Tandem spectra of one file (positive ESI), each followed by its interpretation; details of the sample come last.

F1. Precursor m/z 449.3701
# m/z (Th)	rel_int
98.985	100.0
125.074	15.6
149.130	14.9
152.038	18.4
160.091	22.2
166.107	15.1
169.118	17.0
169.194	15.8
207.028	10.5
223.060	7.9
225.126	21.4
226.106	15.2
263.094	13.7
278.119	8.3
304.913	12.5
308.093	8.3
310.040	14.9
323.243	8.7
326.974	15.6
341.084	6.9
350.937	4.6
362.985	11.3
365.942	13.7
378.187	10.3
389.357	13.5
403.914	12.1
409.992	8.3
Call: No confident match or formula. tR 8.7 min.

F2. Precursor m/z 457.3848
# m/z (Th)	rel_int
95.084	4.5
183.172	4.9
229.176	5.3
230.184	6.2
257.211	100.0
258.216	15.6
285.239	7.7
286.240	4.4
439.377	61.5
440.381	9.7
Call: Ion C27H53O5+, likely [M+H]+ of C27H52O5; structure open. Likely class: Glycerolipids. Confidence 0.97. tR 9.0 min.
Peak assignments: 439.377 C27H51O4+ (H2O lost); 285.239 C17H33O3+; 257.211 C15H29O3+; 183.172 C12H23O+; 95.084 C7H11+

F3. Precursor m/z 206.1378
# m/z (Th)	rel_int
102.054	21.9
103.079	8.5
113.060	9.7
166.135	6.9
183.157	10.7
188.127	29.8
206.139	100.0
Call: The ion is C9H20NO4+. Confidence 1.00. tR 4.4 min.
Peak assignments: 206.139 precursor; 188.127 C9H18NO3+ (H2O lost); 113.060 C6H9O2+ (C3H11NO2 lost); 102.054 C4H8NO2+

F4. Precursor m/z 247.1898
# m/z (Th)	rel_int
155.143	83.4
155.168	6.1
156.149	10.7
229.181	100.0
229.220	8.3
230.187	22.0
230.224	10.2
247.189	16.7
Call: The ion is C13H27O4+. Likely class: Glycerolipids. Confidence 1.00. tR 5.1 min.
Peak assignments: 247.189 precursor; 229.181 C13H25O3+ (H2O lost); 155.143 C10H19O+ (C3H8O3 lost)

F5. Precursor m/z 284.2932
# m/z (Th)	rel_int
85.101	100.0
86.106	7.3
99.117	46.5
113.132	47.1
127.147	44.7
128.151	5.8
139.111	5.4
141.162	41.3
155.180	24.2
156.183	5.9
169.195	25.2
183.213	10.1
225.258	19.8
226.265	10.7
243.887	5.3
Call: The ion is C18H38NO+. Confidence 0.99. tR 8.0 min.
Peak assignments: 225.258 C16H33+ (C2H5NO lost); 169.195 C12H25+; 155.180 C11H23+; 141.162 C10H21+; 139.111 C9H15O+; 127.147 C9H19+; 113.132 C8H17+; 99.117 C7H15+; 85.101 C6H13+

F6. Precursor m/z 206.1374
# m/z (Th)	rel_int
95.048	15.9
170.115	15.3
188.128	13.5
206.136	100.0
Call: Ion C9H20NO4+, likely [M+H]+ of C9H19NO4; structure open. Confidence 0.97. tR 2.7 min.
Peak assignments: 206.136 precursor; 188.128 C9H18NO3+ (H2O lost); 95.048 C6H7O+
Possible structures for C9H19NO4 [M+H]+ (probability): Dexpanthenol, CC(C)(CO)C(O)C(=O)NCCCO: 0.15; other: 0.85

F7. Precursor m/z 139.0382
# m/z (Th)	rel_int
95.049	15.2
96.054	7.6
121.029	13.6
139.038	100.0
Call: The ion is C7H7O3+. Possibly formed in the source. Confidence 0.98. tR 4.3 min.
Peak assignments: 139.038 precursor; 121.029 C7H5O2+ (H2O lost); 95.049 C6H7O+ (CO2 lost)

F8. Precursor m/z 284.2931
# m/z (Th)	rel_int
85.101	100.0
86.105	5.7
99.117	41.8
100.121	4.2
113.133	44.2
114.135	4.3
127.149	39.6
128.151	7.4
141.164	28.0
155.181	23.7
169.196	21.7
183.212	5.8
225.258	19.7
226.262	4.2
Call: The ion is C18H38NO+. Confidence 0.99. tR 8.0 min.
Peak assignments: 225.258 C16H33+ (C2H5NO lost); 183.212 C13H27+; 169.196 C12H25+; 141.164 C10H21+; 127.149 C9H19+; 113.133 C8H17+; 99.117 C7H15+; 85.101 C6H13+

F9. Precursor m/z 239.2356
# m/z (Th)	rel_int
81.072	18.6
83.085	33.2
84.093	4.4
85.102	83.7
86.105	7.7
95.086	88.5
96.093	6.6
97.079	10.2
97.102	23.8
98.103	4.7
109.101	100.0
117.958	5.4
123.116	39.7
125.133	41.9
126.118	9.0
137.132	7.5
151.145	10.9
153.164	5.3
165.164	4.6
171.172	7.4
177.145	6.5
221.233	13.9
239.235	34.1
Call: The ion is C16H31O+. Likely class: Fatty Acyls. Possibly formed in the source. Confidence 1.00. tR 7.7 min.
Peak assignments: 239.235 precursor; 171.172 C11H23O+ (C5H8 lost); 165.164 C12H21+ (C4H10O lost); 153.164 C11H21+ (C5H10O lost); 137.132 C10H17+; 125.133 C9H17+; 123.116 C9H15+; 109.101 C8H13+; 97.102 C7H13+; 95.086 C7H11+; 85.102 C6H13+; 83.085 C6H11+

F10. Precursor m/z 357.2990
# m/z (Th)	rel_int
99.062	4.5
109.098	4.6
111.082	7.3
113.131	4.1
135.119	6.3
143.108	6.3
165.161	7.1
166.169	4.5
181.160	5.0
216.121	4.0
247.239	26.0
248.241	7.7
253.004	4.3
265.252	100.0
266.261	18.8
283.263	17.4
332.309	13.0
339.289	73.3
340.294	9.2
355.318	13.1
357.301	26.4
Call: Ion C21H41O4+, likely [M+H]+ of C21H40O4; structure open. Likely class: Glycerolipids. Confidence 0.94. tR 7.4 min.
Peak assignments: 357.301 precursor; 339.289 C21H39O3+ (H2O lost); 283.263 C18H35O2+ (C3H6O2 lost); 265.252 C18H33O+ (C3H8O3 lost); 181.160 C12H21O+; 143.108 C8H15O2+; 113.131 C8H17+; 111.082 C7H11O+

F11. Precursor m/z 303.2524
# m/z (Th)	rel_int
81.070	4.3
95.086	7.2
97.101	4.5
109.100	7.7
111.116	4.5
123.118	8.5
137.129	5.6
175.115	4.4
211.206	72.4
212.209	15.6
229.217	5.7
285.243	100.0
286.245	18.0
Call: C17H34O4, [M+H]+: MG 14:0 or an isomer (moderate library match). Branching and the place of the chain on the backbone are not determined. (monoacylglycerol). tR 6.5 min.
Peak assignments: 285.243 C17H33O3+ (H2O lost); 229.217 C14H29O2+ (C3H6O2 lost); 211.206 C14H27O+ (C3H8O3 lost); 123.118 C9H15+; 111.116 C8H15+; 109.100 C8H13+; 97.101 C7H13+; 95.086 C7H11+; 81.070 C6H9+

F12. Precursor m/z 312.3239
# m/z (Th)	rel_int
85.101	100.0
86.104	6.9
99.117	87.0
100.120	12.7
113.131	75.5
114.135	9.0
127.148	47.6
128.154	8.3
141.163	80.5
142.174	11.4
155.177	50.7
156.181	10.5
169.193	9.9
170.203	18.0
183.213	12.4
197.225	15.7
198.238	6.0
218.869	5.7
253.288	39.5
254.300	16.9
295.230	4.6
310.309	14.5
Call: The ion is C20H42NO+. Confidence 0.98. tR 8.6 min.
Peak assignments: 253.288 C18H37+ (C2H5NO lost); 197.225 C14H29+; 141.163 C10H21+; 127.148 C9H19+; 113.131 C8H17+; 99.117 C7H15+; 85.101 C6H13+

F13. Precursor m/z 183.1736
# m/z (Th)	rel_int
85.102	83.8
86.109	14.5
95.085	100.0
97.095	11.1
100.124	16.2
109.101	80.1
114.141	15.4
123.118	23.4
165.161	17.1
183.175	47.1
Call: The ion is C12H23O+. Confidence 1.00. tR 5.8 min.
Peak assignments: 183.175 precursor; 123.118 C9H15+ (C3H8O lost); 109.101 C8H13+ (C4H10O lost); 95.085 C7H11+ (C5H12O lost); 85.102 C6H13+ (C6H10O lost)

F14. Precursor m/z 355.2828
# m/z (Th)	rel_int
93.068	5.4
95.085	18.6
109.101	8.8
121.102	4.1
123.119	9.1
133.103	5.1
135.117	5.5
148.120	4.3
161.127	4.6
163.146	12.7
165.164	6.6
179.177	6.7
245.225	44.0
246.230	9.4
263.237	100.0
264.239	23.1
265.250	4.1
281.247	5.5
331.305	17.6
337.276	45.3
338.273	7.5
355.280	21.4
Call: Ion C21H39O4+, likely [M+H]+ of C21H38O4; structure open. Likely class: Fatty Acyls. Confidence 0.94. tR 6.9 min.
Peak assignments: 355.280 precursor; 337.276 C21H37O3+ (H2O lost); 281.247 C18H33O2+ (C3H6O2 lost); 265.250 C18H33O+ (C3H6O3 lost); 263.237 C18H31O+ (C3H8O3 lost); 245.225 C18H29+; 179.177 C13H23+; 165.164 C12H21+; 163.146 C12H19+; 135.117 C10H15+; 133.103 C10H13+; 121.102 C9H13+; 109.101 C8H13+; 95.085 C7H11+; 93.068 C7H9+

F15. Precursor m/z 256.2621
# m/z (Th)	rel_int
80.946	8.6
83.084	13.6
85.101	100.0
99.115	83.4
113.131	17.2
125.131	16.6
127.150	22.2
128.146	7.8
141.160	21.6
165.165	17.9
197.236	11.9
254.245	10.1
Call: The ion is C16H34NO+. Confidence 1.00. tR 7.4 min.
Peak assignments: 125.131 C9H17+; 113.131 C8H17+; 99.115 C7H15+; 85.101 C6H13+; 83.084 C6H11+

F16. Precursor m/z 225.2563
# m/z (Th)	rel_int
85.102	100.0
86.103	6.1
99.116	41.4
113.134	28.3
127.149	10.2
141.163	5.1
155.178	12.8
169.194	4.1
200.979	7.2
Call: The ion is C16H33+. Confidence 0.99. tR 8.0 min.
Peak assignments: 169.194 C12H25+ (C4H8 lost); 155.178 C11H23+ (C5H10 lost); 141.163 C10H21+ (C6H12 lost); 127.149 C9H19+ (C7H14 lost); 113.134 C8H17+; 99.116 C7H15+; 85.102 C6H13+

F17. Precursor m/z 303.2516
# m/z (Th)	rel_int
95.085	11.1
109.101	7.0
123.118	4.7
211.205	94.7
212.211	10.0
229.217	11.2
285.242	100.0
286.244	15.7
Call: MG 14:0, C17H34O4, [M+H]+ (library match). Belongs to monoacylglycerol. tR 6.6 min.
Peak assignments: 285.242 C17H33O3+ (H2O lost); 229.217 C14H29O2+ (C3H6O2 lost); 211.205 C14H27O+ (C3H8O3 lost); 123.118 C9H15+; 109.101 C8H13+; 95.085 C7H11+

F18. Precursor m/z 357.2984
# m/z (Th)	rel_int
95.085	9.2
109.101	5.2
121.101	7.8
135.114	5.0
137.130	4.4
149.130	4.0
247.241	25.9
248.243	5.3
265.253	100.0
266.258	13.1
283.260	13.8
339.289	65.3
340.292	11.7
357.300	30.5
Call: Level 3: C21H40O4 | [M+H]+ | MG 18:1 or isomer. tR 7.3 min.
Peak assignments: 357.300 precursor; 339.289 C21H39O3+ (H2O lost); 283.260 C18H35O2+ (C3H6O2 lost); 265.253 C18H33O+ (C3H8O3 lost); 247.241 C18H31+; 121.101 C9H13+; 109.101 C8H13+; 95.085 C7H11+

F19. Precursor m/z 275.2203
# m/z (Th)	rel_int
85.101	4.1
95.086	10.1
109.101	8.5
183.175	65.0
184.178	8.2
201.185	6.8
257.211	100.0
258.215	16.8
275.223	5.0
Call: The ion is C15H31O4+. Likely class: Glycerolipids. Confidence 1.00. tR 5.8 min.
Peak assignments: 275.223 precursor; 257.211 C15H29O3+ (H2O lost); 201.185 C12H25O2+ (C3H6O2 lost); 183.175 C12H23O+ (C3H8O3 lost); 109.101 C8H13+; 95.086 C7H11+; 85.101 C6H13+

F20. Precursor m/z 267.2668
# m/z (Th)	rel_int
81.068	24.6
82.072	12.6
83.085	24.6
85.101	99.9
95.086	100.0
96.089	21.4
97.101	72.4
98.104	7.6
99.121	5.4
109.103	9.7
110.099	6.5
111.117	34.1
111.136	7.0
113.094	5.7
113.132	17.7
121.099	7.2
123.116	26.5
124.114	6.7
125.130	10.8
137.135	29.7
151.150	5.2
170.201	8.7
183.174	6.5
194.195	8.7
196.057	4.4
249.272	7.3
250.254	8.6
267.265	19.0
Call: The ion is C18H35O+. Confidence 1.00. tR 8.2 min.
Peak assignments: 267.265 precursor; 183.174 C12H23O+ (C6H12 lost); 151.150 C11H19+; 123.116 C9H15+; 121.099 C9H13+; 113.132 C8H17+; 111.117 C8H15+; 97.101 C7H13+; 95.086 C7H11+; 85.101 C6H13+; 83.085 C6H11+; 81.068 C6H9+
Possible structures for C18H36O2 [M+H-H2O]+ (probability): stearic acid, CCCCCCCCCCCCCCCCCC(=O)O: 0.10; other: 0.90

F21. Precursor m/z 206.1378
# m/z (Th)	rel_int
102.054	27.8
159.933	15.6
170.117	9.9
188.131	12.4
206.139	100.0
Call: Ion C9H20NO4+, likely [M+H]+ of C9H19NO4; structure open. Confidence 0.90. tR 1.4 min.
Peak assignments: 206.139 precursor; 170.117 C9H16NO2+ (2 H2O lost); 102.054 C4H8NO2+
Possible structures for C9H19NO4 [M+H]+ (probability): Dexpanthenol, CC(C)(CO)C(O)C(=O)NCCCO: 0.41; other: 0.59

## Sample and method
Acquired on: maXis
Preparation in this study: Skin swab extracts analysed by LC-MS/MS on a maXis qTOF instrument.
Material: Jergens body product (lotion)
Run type: standard
Project: skin swabs
Tags: skin swabs, lesions
